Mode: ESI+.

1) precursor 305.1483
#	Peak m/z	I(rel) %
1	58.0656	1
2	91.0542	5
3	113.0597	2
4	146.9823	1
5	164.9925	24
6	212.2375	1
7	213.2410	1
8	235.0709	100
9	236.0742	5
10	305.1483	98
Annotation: Not annotated. tR 3.5 min.

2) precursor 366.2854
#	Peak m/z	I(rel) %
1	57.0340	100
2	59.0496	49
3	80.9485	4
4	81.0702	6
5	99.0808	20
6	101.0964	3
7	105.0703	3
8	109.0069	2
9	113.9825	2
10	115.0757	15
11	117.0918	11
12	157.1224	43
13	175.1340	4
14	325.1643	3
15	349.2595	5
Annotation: C18H40NO6+; most likely C18H36O6 as [M+NH4]+. No structure assigned. tR 3.4 min.
Structure candidates for C18H36O6 [M+NH4]+, most likely first: C=CCOCC(C)OCC(C)OCC(C)OCC(C)OCC(C)O (0.38); C=CCOC(C)COC(C)COC(C)COC(C)COC(C)CO (0.17); CC1COC(C)COC(C)COC(C)COC(C)COC(C)CO1 (0.16); none of these (0.29)

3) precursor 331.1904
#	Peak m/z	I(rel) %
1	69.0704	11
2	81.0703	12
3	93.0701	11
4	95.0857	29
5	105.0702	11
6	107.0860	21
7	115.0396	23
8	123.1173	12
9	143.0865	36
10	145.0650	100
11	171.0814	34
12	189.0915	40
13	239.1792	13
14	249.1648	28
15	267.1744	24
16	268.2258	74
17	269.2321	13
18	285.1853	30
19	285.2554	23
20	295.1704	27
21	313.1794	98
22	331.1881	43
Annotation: Main product ions: 313.1794 C20H25O3+, 189.0915 C12H13O2+, 145.0650 C10H9O+. The ion is C20H27O4+. tR 3.3 min.

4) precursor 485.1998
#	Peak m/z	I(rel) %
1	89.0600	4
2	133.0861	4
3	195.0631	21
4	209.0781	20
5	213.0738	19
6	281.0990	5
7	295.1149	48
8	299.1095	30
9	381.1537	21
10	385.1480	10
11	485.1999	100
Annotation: Assigned ions: 299.1095 C12H20NaO7+, 295.1149 C13H20NaO6+, 195.0631 C8H12NaO4+. C21H34NaO11+; most likely C21H34O11 as [M+Na]+. No structure assigned. Class: Carboxylic acids and derivatives. tR 3.4 min.
Structure candidates for C21H34O11 [M+Na]+, most likely first: COC(=O)CC(C)OC(=O)CC(C)OC(=O)CC(C)OC(=O)CC(C)OC(=O)CC(C)O (in silico) (0.23); none of these (0.77)

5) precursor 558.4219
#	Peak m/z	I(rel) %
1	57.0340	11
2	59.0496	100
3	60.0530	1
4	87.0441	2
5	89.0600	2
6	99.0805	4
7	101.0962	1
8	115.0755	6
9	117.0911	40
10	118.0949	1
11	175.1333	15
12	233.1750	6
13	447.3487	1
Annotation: [M+NH4]+ of C27H56O10: PPG (9), CC(O)COC(C)COC(C)COC(C)COC(C)COC(C)COC(C)COC(C)COC(C)CO. tR 3.5 min.
Structure candidates for C27H56O10 [M+NH4]+, most likely first: PPG (9), CC(O)COC(C)COC(C)COC(C)COC(C)COC(C)COC(C)COC(C)COC(C)CO (0.97); none of these (0.03)

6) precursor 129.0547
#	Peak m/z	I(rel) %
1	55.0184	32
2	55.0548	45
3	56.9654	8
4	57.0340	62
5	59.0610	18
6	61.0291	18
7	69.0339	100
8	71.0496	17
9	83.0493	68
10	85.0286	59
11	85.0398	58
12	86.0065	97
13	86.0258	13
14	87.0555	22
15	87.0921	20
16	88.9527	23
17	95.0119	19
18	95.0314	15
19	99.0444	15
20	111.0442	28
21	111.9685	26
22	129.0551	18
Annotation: The ion is C6H9O3+. May be an in-source fragment. tR 3.4 min.

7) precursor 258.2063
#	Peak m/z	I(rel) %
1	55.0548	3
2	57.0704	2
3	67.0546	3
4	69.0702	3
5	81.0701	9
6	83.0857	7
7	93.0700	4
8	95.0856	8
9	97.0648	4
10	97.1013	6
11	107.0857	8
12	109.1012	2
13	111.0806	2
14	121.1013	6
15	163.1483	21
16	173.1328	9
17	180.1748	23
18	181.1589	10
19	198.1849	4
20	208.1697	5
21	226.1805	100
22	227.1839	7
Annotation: Fragment formulas: 226.1805 C13H24NO2+, 181.1589 C12H21O+, 180.1748 C12H22N+, 163.1483 C12H19+. The ion is C14H28NO3+. tR 3.6 min.

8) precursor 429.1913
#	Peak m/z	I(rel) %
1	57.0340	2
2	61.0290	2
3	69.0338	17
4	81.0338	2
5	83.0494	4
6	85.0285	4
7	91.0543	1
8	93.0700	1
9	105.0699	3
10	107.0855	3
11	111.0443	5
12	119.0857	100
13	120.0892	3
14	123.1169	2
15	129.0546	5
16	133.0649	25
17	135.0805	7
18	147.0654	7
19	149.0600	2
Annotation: The ion is C24H29O7+. tR 3.5 min.

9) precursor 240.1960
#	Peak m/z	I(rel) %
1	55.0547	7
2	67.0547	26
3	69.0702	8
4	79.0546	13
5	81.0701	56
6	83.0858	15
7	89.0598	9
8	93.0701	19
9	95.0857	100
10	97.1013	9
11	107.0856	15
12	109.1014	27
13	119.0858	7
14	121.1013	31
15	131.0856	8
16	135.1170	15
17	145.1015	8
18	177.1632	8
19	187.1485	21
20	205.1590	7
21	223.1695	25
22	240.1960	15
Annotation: The ion is C14H26NO2+. tR 3.4 min.

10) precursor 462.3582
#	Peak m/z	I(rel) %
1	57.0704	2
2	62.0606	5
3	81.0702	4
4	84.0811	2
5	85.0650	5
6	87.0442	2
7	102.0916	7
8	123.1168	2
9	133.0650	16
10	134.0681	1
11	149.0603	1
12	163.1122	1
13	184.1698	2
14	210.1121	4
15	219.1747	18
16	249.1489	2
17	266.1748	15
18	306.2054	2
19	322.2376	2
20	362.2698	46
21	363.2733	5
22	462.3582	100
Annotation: Peaks explained: 362.2698 C22H36NO3+, 219.1747 C15H23O+. C28H48NO4+; most likely C28H47NO4 as [M+H]+. No structure assigned. tR 3.6 min.
Structure candidates for C28H47NO4 [M+H]+, most likely first: CC(C)(C)c1cc(CCC(=O)OCCN2C(C)(C)CC(O)CC2(C)C)cc(C(C)(C)C)c1O (in silico) (0.18); CC(C)(C)c1cc(CCC(=O)OC2CC(C)(C)N(CCO)C(C)(C)C2)cc(C(C)(C)C)c1O (0.06); CCCCc1cc(CCC(=O)OCCN2C(C)(C)CC(O)CC2(C)C)cc(CCCC)c1O (0.05); none of these (0.71)

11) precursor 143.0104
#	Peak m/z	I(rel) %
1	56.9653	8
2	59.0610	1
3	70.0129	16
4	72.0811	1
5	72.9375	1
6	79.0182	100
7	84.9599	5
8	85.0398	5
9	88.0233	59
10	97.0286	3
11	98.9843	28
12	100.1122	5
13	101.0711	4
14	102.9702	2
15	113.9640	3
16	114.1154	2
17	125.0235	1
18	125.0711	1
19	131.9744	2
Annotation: Unassigned. tR 3.6 min.

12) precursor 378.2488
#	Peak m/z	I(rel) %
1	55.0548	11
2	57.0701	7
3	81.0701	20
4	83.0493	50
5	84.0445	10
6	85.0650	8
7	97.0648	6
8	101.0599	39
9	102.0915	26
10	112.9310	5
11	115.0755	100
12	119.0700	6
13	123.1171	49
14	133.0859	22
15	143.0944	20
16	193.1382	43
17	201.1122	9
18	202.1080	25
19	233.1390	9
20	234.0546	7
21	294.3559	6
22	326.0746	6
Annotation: The ion is C18H36NO7+. tR 3.5 min.

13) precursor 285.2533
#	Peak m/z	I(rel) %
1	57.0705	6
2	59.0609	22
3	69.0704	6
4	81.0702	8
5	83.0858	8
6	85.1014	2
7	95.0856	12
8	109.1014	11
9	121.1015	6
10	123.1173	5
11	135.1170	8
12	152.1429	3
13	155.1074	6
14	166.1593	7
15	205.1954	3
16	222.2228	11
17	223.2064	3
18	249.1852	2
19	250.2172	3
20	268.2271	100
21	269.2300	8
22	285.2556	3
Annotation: The ion is C16H33N2O2+. tR 3.3 min.

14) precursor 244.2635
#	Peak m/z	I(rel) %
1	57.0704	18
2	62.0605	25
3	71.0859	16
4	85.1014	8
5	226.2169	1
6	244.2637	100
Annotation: Fragments: 85.1014 C6H13+, 71.0859 C5H11+, 62.0605 C2H8NO+, 57.0704 C4H9+. C15H34NO+; most likely C15H33NO as [M+H]+. No structure assigned. tR 3.6 min.
Structure candidates for C15H33NO [M+H]+, most likely first: 2-(tridecan-2-ylamino)ethanol, CCCCCCCCCCCC(C)NCCO (0.16); none of these (0.84)

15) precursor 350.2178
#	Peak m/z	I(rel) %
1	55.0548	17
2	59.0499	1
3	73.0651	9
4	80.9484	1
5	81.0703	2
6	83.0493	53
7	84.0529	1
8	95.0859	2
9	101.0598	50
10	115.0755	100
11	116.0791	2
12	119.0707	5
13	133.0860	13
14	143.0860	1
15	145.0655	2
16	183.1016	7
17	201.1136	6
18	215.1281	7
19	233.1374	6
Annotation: Main product ions: 115.0755 C6H11O2+, 101.0598 C5H9O2+, 83.0493 C5H7O+, 55.0548 C4H7+. C16H32NO7+; most likely C16H28O7 as [M+NH4]+. No structure assigned. tR 3.5 min.

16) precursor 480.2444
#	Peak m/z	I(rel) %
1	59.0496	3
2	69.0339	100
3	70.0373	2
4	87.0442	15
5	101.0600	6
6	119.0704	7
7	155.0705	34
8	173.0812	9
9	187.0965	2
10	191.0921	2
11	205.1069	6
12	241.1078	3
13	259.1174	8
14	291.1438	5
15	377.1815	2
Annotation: C21H38NO11+; most likely C21H34O11 as [M+NH4]+. No structure assigned. tR 3.4 min.
Structure candidates for C21H34O11 [M+NH4]+, most likely first: COC(=O)CC(C)OC(=O)CC(C)OC(=O)CC(C)OC(=O)CC(C)OC(=O)CC(C)O (in silico) (0.20); none of these (0.80)

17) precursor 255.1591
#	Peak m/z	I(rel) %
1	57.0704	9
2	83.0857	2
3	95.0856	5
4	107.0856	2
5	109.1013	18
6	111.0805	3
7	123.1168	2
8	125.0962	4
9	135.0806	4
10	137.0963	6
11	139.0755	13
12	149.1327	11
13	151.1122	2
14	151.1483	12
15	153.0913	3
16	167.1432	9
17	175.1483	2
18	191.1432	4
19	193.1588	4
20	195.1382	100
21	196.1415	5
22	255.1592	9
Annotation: Assigned ions: 195.1382 C12H19O2+, 151.1483 C11H19+, 139.0755 C8H11O2+, 109.1013 C8H13+. The ion is C14H23O4+. tR 3.4 min.

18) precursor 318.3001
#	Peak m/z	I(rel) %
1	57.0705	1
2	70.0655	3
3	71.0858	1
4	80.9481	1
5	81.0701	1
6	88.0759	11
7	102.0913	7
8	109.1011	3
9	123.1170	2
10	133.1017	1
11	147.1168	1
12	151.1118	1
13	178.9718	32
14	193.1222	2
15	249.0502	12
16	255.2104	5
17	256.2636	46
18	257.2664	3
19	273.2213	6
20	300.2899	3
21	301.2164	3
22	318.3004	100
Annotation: Main product ions: 256.2636 C16H34NO+, 102.0913 C5H12NO+, 88.0759 C4H10NO+. The ion is C18H40NO3+. tR 3.5 min.

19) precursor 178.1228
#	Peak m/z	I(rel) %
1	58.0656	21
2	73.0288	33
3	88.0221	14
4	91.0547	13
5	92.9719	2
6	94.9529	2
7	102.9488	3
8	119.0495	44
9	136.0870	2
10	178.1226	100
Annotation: The ion is C11H16NO+. tR 3.5 min.
Structure candidates for C11H16NO [M]+, most likely first: trimethyl(phenacyl)azanium, C[N+](C)(C)CC(=O)c1ccccc1 (0.40); (2-formylphenyl)methyl-trimethylazanium, C[N+](C)(C)Cc1ccccc1C=O (0.14); (3-formylphenyl)methyl-trimethylazanium, C[N+](C)(C)Cc1cccc(C=O)c1 (0.10); (4-formylphenyl)methyl-trimethylazanium, C[N+](C)(C)Cc1ccc(C=O)cc1 (0.03); none of these (0.33)

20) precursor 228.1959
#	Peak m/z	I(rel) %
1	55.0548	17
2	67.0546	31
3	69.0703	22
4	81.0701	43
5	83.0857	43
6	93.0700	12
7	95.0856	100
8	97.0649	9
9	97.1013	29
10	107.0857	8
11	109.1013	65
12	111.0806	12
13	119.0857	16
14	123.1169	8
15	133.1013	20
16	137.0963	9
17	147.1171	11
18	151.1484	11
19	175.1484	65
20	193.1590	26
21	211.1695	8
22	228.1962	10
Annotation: The ion is C13H26NO2+. Class: Fatty Acyls. tR 3.3 min.

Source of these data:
Source given for the study: environmental samples
Instrument: Q Exactive
Preparation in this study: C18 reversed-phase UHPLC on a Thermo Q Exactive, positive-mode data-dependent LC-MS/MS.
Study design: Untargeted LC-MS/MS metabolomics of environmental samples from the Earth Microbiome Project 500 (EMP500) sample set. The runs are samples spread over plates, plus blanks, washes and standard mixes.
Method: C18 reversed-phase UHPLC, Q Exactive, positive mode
Dataset: EMP 500 Metabolomics
